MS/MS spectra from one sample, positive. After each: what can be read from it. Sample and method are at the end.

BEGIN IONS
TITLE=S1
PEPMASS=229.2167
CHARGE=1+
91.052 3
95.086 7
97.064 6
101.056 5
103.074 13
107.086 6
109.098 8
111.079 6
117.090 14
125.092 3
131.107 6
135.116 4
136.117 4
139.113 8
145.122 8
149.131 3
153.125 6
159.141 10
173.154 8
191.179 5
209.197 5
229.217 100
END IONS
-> Ion C14H29O2+, likely [M+H]+ of C14H28O2; structure open. Likely class: Fatty Acyls. Estimated probability 0.96. tR 535 s.
Fragment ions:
- 229.217: C14H29O2+ precursor
- 173.154: C10H21O2+ (loss of C4H8)
- 149.131: C11H17+ (loss of C3H12O2)
- 145.122: C8H17O2+ (loss of C6H12)
- 131.107: C7H15O2+ (loss of C7H14)
- 117.090: C6H13O2+
- 111.079: C7H11O+
- 107.086: C8H11+
- 103.074: C5H11O2+
- 97.064: C6H9O+
- 95.086: C7H11+

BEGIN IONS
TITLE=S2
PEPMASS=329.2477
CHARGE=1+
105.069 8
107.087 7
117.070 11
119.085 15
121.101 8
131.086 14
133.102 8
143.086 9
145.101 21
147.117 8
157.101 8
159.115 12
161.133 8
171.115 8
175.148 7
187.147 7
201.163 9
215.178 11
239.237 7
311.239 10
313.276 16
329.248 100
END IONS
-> Composition C22H33O2+; not identified further. Estimated probability 0.99. tR 555 s.
Fragment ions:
- 329.248: C22H33O2+ precursor
- 311.239: C22H31O+ (loss of H2O)
- 215.178: C16H23+
- 201.163: C15H21+
- 187.147: C14H19+
- 175.148: C13H19+
- 161.133: C12H17+
- 157.101: C12H13+
- 147.117: C11H15+
- 145.101: C11H13+
- 143.086: C11H11+
- 133.102: C10H13+
- 131.086: C10H11+
- 121.101: C9H13+
- 119.085: C9H11+
- 117.070: C9H9+
- 107.087: C8H11+
- 105.069: C8H9+

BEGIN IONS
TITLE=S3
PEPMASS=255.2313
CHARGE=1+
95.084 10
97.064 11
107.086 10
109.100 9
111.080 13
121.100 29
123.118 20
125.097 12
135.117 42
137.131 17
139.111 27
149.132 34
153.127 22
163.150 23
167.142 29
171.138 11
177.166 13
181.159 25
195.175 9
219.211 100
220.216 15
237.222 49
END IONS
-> Composition C16H31O2+; not identified further. Estimated probability 1.00. tR 557 s.
Fragment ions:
- 237.222: C16H29O+ (loss of H2O)
- 219.211: C16H27+ (loss of 2 H2O)
- 195.175: C13H23O+ (loss of C3H8O)
- 181.159: C12H21O+ (loss of C4H10O)
- 171.138: C10H19O2+ (loss of C6H12)
- 167.142: C11H19O+ (loss of C5H12O)
- 153.127: C10H17O+
- 139.111: C9H15O+
- 135.117: C10H15+
- 125.097: C8H13O+
- 123.118: C9H15+
- 121.100: C9H13+
- 111.080: C7H11O+
- 109.100: C8H13+
- 107.086: C8H11+
- 97.064: C6H9O+

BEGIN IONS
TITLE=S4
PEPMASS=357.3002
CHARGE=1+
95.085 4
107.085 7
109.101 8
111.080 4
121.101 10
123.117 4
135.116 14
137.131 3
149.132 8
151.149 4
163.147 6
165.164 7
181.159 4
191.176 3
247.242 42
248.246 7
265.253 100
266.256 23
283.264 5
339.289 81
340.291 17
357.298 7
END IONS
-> Level 3: C21H40O4 | [M+H]+ | MG 18:1 or isomer. The chain is known only by its carbons and double bonds. Belongs to monoacylglycerol. tR 559 s.
Fragment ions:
- 357.298: C21H41O4+ precursor
- 339.289: C21H39O3+ (loss of H2O)
- 283.264: C18H35O2+ (loss of C3H6O2)
- 265.253: C18H33O+ (loss of C3H8O3)
- 247.242: C18H31+
- 165.164: C12H21+
- 151.149: C11H19+
- 149.132: C11H17+
- 135.116: C10H15+
- 123.117: C9H15+
- 121.101: C9H13+
- 111.080: C7H11O+
- 109.101: C8H13+
- 107.085: C8H11+
- 95.085: C7H11+

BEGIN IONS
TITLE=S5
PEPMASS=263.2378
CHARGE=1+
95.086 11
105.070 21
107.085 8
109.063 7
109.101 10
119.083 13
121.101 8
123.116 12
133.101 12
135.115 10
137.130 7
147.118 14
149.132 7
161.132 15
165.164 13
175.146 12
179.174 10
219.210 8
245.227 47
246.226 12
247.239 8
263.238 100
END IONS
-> Composition C18H31O+; not identified further. Likely class: Fatty Acyls. Estimated probability 1.00. tR 569 s.
Fragment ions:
- 263.238: C18H31O+ precursor
- 245.227: C18H29+ (loss of H2O)
- 219.210: C16H27+ (loss of C2H4O)
- 165.164: C12H21+ (loss of C6H10O)
- 161.132: C12H17+
- 149.132: C11H17+
- 133.101: C10H13+
- 123.116: C9H15+
- 121.101: C9H13+
- 109.101: C8H13+
- 107.085: C8H11+
- 105.070: C8H9+
- 95.086: C7H11+

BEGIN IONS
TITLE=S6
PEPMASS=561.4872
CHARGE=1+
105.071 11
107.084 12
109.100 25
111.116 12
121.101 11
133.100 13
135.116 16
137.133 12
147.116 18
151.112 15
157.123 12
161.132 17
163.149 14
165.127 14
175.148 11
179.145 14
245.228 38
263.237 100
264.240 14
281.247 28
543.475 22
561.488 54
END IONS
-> Composition C36H65O4+; not identified further. Likely class: Fatty Acyls. Estimated probability 1.00. tR 569 s.
Fragment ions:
- 561.488: C36H65O4+ precursor
- 543.475: C36H63O3+ (loss of H2O)
- 281.247: C18H33O2+
- 263.237: C18H31O+
- 245.228: C18H29+
- 175.148: C13H19+
- 165.127: C11H17O+
- 163.149: C12H19+
- 161.132: C12H17+
- 157.123: C9H17O2+
- 151.112: C10H15O+
- 147.116: C11H15+
- 137.133: C10H17+
- 135.116: C10H15+
- 121.101: C9H13+
- 111.116: C8H15+
- 109.100: C8H13+
- 105.071: C8H9+

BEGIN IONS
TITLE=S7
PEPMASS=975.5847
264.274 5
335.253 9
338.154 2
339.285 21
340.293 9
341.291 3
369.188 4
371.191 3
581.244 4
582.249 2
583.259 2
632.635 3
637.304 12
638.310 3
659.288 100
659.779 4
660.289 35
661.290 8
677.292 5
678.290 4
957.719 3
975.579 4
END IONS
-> Unassigned. tR 587 s.

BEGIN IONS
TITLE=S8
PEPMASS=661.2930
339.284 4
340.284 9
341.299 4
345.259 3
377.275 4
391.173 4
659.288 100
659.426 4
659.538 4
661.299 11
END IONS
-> Unassigned. tR 588 s.

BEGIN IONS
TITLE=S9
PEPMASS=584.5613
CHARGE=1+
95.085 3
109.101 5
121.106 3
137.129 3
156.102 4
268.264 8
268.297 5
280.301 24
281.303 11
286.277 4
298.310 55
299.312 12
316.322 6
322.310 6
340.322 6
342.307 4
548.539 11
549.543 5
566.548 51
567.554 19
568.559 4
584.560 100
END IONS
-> Ion C36H74NO4+, likely [M+H]+ of C36H73NO4; structure open. Likely class: Sphingolipids. Estimated probability 0.99. tR 597 s.
Fragment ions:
- 584.560: C36H74NO4+ precursor
- 566.548: C36H72NO3+ (loss of H2O)
- 548.539: C36H70NO2+ (loss of 2 H2O)
- 340.322: C21H42NO2+
- 316.322: C19H42NO2+
- 298.310: C19H40NO+
- 280.301: C19H38N+
- 268.264: C17H34NO+
- 156.102: C8H14NO2+
- 109.101: C8H13+
- 95.085: C7H11+

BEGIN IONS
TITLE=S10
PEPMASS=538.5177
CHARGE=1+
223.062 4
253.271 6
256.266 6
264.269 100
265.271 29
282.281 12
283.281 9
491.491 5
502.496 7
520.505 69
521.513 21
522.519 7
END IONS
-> [M+H]+ of Cer 18:1;O2/16:0, C34H67NO3 (rule-based lipid annotation). Double-bond positions are not determined. tR 601 s.
Fragment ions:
- 520.505: C34H66NO2+ (loss of H2O)
- 502.496: C34H64NO+ (loss of 2 H2O)
- 282.281: C18H36NO+
- 264.269: C18H34N+

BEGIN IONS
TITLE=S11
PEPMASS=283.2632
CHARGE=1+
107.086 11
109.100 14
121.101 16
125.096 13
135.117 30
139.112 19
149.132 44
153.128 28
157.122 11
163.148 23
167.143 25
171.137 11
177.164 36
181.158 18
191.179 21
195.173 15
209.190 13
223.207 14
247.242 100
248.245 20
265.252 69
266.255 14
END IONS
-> Composition C18H35O2+; not identified further. Estimated probability 1.00. tR 607 s.
Fragment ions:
- 265.252: C18H33O+ (loss of H2O)
- 247.242: C18H31+ (loss of 2 H2O)
- 223.207: C15H27O+ (loss of C3H8O)
- 209.190: C14H25O+ (loss of C4H10O)
- 195.173: C13H23O+ (loss of C5H12O)
- 181.158: C12H21O+
- 167.143: C11H19O+
- 157.122: C9H17O2+
- 153.128: C10H17O+
- 149.132: C11H17+
- 139.112: C9H15O+
- 135.117: C10H15+
- 125.096: C8H13O+
- 121.101: C9H13+
- 109.100: C8H13+
- 107.086: C8H11+

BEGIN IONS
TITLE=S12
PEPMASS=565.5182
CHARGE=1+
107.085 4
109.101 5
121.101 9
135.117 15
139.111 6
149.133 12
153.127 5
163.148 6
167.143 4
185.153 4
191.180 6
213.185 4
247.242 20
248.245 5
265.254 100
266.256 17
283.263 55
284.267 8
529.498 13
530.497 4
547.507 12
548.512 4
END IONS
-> Composition C36H69O4+; not identified further. Likely class: Fatty Acyls. Estimated probability 1.00. tR 609 s.
Fragment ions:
- 547.507: C36H67O3+ (loss of H2O)
- 529.498: C36H65O2+ (loss of 2 H2O)
- 283.263: C18H35O2+
- 265.254: C18H33O+
- 247.242: C18H31+
- 191.180: C14H23+
- 185.153: C11H21O2+
- 163.148: C12H19+
- 153.127: C10H17O+
- 149.133: C11H17+
- 139.111: C9H15O+
- 135.117: C10H15+
- 121.101: C9H13+
- 109.101: C8H13+
- 107.085: C8H11+

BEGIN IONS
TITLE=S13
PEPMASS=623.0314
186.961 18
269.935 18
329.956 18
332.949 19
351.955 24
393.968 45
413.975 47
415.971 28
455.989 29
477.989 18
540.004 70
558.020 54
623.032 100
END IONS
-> Unknown. tR 615 s.

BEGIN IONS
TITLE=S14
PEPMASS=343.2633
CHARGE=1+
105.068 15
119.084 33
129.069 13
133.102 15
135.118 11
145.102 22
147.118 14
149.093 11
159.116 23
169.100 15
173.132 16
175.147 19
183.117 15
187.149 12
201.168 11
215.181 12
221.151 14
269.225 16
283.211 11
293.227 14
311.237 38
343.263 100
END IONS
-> Composition C23H35O2+; not identified further. Estimated probability 0.98. tR 629 s.
Fragment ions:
- 343.263: C23H35O2+ precursor
- 311.237: C22H31O+ (loss of CH4O)
- 293.227: C22H29+ (loss of CH6O2)
- 269.225: C20H29+ (loss of C3H6O2)
- 215.181: C16H23+
- 187.149: C14H19+
- 183.117: C14H15+
- 173.132: C13H17+
- 159.116: C12H15+
- 147.118: C11H15+
- 145.102: C11H13+
- 135.118: C10H15+
- 133.102: C10H13+
- 129.069: C10H9+

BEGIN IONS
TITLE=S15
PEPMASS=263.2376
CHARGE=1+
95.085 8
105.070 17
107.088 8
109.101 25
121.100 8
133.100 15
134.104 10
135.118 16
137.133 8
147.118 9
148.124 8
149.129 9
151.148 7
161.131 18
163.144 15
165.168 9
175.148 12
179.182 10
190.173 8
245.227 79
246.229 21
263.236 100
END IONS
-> Composition C18H31O+; not identified further. May be an in-source fragment. Estimated probability 1.00. tR 652 s.
Fragment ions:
- 263.236: C18H31O+ precursor
- 245.227: C18H29+ (loss of H2O)
- 175.148: C13H19+ (loss of C5H12O)
- 151.148: C11H19+
- 147.118: C11H15+
- 137.133: C10H17+
- 135.118: C10H15+
- 133.100: C10H13+
- 109.101: C8H13+
- 105.070: C8H9+
- 95.085: C7H11+

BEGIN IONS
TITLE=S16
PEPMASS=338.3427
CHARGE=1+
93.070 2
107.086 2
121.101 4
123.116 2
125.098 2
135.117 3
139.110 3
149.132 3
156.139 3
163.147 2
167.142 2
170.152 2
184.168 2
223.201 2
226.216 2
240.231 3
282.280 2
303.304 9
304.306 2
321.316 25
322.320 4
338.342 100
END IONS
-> [M+H]+ of FA 22:1 amide, C22H43NO. Estimated probability 0.95. tR 673 s.
Fragment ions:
- 338.342: C22H44NO+ precursor
- 321.316: C22H41O+ (loss of NH3)
- 303.304: C22H39+ (loss of H2O + NH3)
- 282.280: C18H36NO+ (loss of C4H8)
- 240.231: C15H30NO+ (loss of C7H14)
- 226.216: C14H28NO+
- 167.142: C11H19O+
- 163.147: C12H19+
- 156.139: C9H18NO+
- 149.132: C11H17+
- 135.117: C10H15+
- 123.116: C9H15+
- 121.101: C9H13+
- 107.086: C8H11+
- 93.070: C7H9+

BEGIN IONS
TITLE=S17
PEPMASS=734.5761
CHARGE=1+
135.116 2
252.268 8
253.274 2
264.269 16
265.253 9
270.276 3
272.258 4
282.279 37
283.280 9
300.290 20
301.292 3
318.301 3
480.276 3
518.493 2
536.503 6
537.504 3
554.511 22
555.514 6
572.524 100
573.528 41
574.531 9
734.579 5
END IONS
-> Ion C40H80NO10+, likely [M+H]+ of C40H79NO10; structure open. Likely class: Sphingolipids. Estimated probability 0.99. tR 683 s.
Fragment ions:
- 734.579: C40H80NO10+ precursor
- 572.524: C34H70NO5+
- 554.511: C34H68NO4+
- 536.503: C34H66NO3+
- 300.290: C18H38NO2+
- 282.279: C18H36NO+
- 272.258: C16H34NO2+
- 265.253: C18H33O+
- 264.269: C18H34N+
- 252.268: C17H34N+

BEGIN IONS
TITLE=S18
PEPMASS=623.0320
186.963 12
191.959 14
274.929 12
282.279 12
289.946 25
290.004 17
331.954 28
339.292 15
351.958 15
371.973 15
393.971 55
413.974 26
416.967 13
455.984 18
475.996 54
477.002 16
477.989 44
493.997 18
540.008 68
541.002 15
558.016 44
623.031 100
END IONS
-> Unassigned. tR 690 s.

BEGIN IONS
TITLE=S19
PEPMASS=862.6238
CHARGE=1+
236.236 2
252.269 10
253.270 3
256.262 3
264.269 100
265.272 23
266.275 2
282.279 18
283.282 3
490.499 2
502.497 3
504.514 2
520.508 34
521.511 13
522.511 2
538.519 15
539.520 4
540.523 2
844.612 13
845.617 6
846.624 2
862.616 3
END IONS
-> C46H87NO13, seen as [M+H]+: Hex2Cer 18:1;O2/16:0. Double-bond positions are not determined. Compound class: dihexosylceramide. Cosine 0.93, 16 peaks. tR 698 s.
Fragment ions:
- 862.616: C46H88NO13+ precursor
- 844.612: C46H86NO12+ (loss of H2O)
- 538.519: C34H68NO3+
- 520.508: C34H66NO2+
- 504.514: C34H66NO+
- 502.497: C34H64NO+
- 490.499: C33H64NO+
- 282.279: C18H36NO+
- 264.269: C18H34N+
- 256.262: C16H34NO+
- 252.269: C17H34N+

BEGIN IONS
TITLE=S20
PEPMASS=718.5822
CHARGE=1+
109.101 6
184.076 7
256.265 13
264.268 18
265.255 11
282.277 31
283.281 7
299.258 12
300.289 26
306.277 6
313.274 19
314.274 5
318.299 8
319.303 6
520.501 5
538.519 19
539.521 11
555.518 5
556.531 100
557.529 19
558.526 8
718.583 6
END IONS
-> [M+H]+ of HexCer 34:0;O3, C40H79NO9. Estimated probability 0.94. tR 700 s.
Fragment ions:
- 718.583: C40H80NO9+ precursor
- 558.526: C37H68NO2+
- 557.529: C38H69O2+
- 556.531: C34H70NO4+
- 539.521: C38H67O+
- 538.519: C34H68NO3+
- 318.299: C18H40NO3+
- 313.274: C19H37O3+
- 300.289: C18H38NO2+
- 299.258: C18H35O3+
- 282.277: C18H36NO+
- 264.268: C18H34N+
- 256.265: C16H34NO+
- 184.076: C12H10NO+
- 109.101: C8H13+

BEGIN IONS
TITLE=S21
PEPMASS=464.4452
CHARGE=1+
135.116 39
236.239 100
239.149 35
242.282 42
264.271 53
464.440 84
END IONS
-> Level 3: Cer 30:1;O2 | C30H59NO3 | [M+H-H2O]+. Only the total of carbons and double bonds is known. tR 712 s.
Fragment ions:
- 236.239: C16H30N+

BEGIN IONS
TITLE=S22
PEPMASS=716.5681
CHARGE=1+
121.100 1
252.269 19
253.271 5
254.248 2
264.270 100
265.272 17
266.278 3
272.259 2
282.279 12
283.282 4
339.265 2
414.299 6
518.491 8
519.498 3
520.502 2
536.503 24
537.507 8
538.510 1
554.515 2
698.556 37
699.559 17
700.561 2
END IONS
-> Ion C40H78NO9+, likely [M+H]+ of C40H77NO9; structure open. Likely class: Sphingolipids. Estimated probability 0.99. tR 715 s.
Fragment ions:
- 698.556: C40H76NO8+ (loss of H2O)
- 536.503: C34H66NO3+
- 518.491: C34H64NO2+
- 282.279: C18H36NO+
- 264.270: C18H34N+
- 252.269: C17H34N+

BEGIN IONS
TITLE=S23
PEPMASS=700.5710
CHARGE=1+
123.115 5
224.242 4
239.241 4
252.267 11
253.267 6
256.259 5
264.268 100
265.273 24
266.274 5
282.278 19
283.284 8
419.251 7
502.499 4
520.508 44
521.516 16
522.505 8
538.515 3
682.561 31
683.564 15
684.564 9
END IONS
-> Head-group and chain ions give hexosylceramide: HexCer 18:1;O2/16:0, C40H77NO8, [M+H]+. tR 731 s.
Fragment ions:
- 682.561: C40H76NO7+ (loss of H2O)
- 522.505: C37H64N+
- 520.508: C34H66NO2+
- 282.278: C18H36NO+
- 264.268: C18H34N+
- 252.267: C17H34N+

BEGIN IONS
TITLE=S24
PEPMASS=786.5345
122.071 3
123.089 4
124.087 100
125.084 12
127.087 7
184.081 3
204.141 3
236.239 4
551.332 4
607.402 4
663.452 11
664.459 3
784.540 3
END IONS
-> Unknown. tR 742 s.

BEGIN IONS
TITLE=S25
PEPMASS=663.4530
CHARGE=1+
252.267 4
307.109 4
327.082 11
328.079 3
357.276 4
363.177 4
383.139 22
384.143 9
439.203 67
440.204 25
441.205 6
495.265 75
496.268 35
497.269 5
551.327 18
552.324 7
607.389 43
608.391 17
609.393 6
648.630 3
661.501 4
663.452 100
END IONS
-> Neutral formula C42H63O4P ([M+H]+); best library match Tris(2,4-di-tert-butylphenyl)phosphate, SMILES CC(C)(C)c1ccc(OP(=O)(Oc2ccc(C(C)(C)C)cc2C(C)(C)C)Oc2ccc(C(C)(C)C)cc2C(C)(C)C)c(C(C)(C)C)c1. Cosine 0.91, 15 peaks. tR 743 s.
Fragment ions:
- 663.452: C42H64O4P+ precursor
- 607.389: C38H56O4P+ (loss of C4H8)
- 551.327: C34H48O4P+
- 495.265: C30H40O4P+
- 439.203: C26H32O4P+
- 383.139: C22H24O4P+

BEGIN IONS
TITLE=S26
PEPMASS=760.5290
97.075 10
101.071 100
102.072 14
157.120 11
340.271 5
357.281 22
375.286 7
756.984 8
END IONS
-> Not annotated. tR 747 s.

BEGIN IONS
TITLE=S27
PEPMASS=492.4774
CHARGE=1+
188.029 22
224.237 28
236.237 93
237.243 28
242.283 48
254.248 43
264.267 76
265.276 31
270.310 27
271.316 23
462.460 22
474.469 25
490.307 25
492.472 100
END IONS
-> Level 3: Cer 32:1;O2 | C32H63NO3 | [M+H-H2O]+. Sum composition; the individual chains are not resolved. tR 761 s.
Fragment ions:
- 474.469: C32H60NO+ (loss of H2O)
- 264.267: C18H34N+
- 254.248: C16H32NO+
- 242.283: C16H36N+
- 236.237: C16H30N+
- 224.237: C15H30N+

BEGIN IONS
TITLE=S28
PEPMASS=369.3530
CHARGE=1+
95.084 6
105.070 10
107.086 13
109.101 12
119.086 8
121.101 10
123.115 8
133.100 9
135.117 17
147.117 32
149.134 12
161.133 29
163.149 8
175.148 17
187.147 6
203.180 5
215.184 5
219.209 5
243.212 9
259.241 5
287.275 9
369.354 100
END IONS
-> Composition C27H45+; not identified further. Likely class: Steroids and steroid derivatives. Estimated probability 1.00. tR 784 s.
Fragment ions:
- 369.354: C27H45+ precursor
- 287.275: C21H35+ (loss of C6H10)
- 259.241: C19H31+
- 243.212: C18H27+
- 219.209: C16H27+
- 203.180: C15H23+
- 175.148: C13H19+
- 163.149: C12H19+
- 161.133: C12H17+
- 149.134: C11H17+
- 147.117: C11H15+
- 135.117: C10H15+
- 133.100: C10H13+
- 121.101: C9H13+
- 119.086: C9H11+
- 109.101: C8H13+
- 107.086: C8H11+
- 105.070: C8H9+
- 95.084: C7H11+

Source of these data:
Sample origin: Homo sapiens
Acquired on: maXis
Study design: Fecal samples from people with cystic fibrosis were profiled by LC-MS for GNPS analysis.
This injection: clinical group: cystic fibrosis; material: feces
Data set: CF Fecal study
Keywords: cystic fibrosis, fecal
